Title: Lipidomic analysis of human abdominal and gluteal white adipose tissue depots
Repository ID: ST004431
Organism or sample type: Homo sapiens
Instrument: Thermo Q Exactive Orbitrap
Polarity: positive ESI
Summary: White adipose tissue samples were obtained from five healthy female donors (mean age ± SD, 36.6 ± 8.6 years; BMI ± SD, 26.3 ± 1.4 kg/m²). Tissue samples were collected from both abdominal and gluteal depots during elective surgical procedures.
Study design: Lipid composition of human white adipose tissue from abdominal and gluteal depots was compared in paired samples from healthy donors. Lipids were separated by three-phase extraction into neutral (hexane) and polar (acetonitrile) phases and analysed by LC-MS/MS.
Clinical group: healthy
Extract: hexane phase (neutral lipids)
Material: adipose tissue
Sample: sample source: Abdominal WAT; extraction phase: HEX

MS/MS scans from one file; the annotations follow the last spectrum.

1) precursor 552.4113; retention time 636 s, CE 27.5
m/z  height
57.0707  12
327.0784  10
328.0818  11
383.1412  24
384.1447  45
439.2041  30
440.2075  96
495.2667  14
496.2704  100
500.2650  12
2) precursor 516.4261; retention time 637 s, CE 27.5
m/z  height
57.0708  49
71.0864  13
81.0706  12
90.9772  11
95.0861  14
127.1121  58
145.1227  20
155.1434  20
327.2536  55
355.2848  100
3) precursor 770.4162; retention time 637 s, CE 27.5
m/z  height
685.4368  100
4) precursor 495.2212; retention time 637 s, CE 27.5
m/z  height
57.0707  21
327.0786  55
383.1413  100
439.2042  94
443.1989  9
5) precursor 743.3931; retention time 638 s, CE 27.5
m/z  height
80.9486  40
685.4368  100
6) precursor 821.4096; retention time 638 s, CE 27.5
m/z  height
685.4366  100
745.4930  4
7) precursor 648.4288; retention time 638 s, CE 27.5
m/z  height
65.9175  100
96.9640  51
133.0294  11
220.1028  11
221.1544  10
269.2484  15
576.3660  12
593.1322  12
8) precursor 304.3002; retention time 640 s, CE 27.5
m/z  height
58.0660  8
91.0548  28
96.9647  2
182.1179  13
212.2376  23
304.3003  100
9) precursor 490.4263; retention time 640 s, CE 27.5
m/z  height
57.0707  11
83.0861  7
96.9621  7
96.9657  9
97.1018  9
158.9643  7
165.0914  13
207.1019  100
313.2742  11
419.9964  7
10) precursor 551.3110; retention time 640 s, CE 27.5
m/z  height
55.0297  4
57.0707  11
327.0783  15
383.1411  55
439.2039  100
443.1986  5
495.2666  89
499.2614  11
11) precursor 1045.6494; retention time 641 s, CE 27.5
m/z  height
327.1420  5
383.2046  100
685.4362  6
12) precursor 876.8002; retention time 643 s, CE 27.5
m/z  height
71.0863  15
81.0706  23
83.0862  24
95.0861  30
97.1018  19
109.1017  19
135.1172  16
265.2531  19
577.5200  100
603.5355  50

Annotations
1 (552.4113): No confident match or formula.
2 (516.4261): C29H58NO6+; most likely C29H54O6 as [M+NH4]+. No structure assigned. Class: Glycerolipids.
Annotated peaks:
- m/z 57.0708 C4H9+
- m/z 71.0864 C5H11+
- m/z 81.0706 C6H9+
- m/z 95.0861 C7H11+
- m/z 127.1121 C8H15O+
- m/z 145.1227 C8H17O2+
- m/z 155.1434 C10H19O+
- m/z 327.2536 C19H35O4+
- m/z 355.2848 C21H39O4+
3 (770.4162): No annotation.
4 (495.2212): No annotation.
5 (743.3931): Unknown.
6 (821.4096): Unknown.
7 (648.4288): Not annotated.
8 (304.3002): [M]+ of C21H38N: Benzododecinium, CCCCCCCCCCCC[N+](C)(C)Cc1ccccc1, or an isomer much like it. Class: Benzene and substituted derivatives.
Possible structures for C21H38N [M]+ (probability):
- Benzododecinium, CCCCCCCCCCCC[N+](C)(C)Cc1ccccc1 0.99
- none of these 0.01
Annotated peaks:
- m/z 58.0660 C3H8N+
- m/z 91.0548 C7H7+
- m/z 212.2376 C14H30N+ loss of C7H8
- m/z 304.3003 precursor
9 (490.4263): [M+NH4]+ of C31H52O3: alpha-TOCHOPHERYL ACETATE, CC(=O)Oc1c(C)c(C)c2c(c1C)CCC(C)(CCCC(C)CCCC(C)CCCC(C)C)O2, or an isomer much like it.
Possible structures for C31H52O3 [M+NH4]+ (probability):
- alpha-TOCHOPHERYL ACETATE, CC(=O)Oc1c(C)c(C)c2c(c1C)CCC(C)(CCCC(C)CCCC(C)CCCC(C)C)O2 0.29
- CCC(C)CCCC(C)CCCC(C)CCC1(C)CCc2c(C)c(OC(C)=O)c(C)c(C)c2O1 0.12
- CC(=O)Oc1c(C)c(C)c2c(c1C)CCC(C)(CCCCC(C)CCCC(C)CCC(C)C)O2 0.11
- CCCCCCCCCCCCCCCCC1(C)CCc2c(C)c(OC(C)=O)c(C)c(C)c2O1 0.08
- none of these 0.40
Annotated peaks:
- m/z 57.0707 C4H9+
- m/z 83.0861 C6H11+
- m/z 97.1018 C7H13+
- m/z 165.0914 C10H13O2+
- m/z 207.1019 C12H15O3+
- m/z 313.2742 C19H37O3+
10 (551.3110): Unassigned.
11 (1045.6494): No confident match or formula.
12 (876.8002): Level 3: TG 52:2 | C55H102O6 | [M+NH4]+. Only the total of carbons and double bonds is known.
Annotated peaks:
- m/z 71.0863 C5H11+
- m/z 81.0706 C6H9+
- m/z 83.0862 C6H11+
- m/z 95.0861 C7H11+
- m/z 97.1018 C7H13+
- m/z 109.1017 C8H13+
- m/z 265.2531 C18H33O+
- m/z 577.5200 C37H69O4+
- m/z 603.5355 C39H71O4+
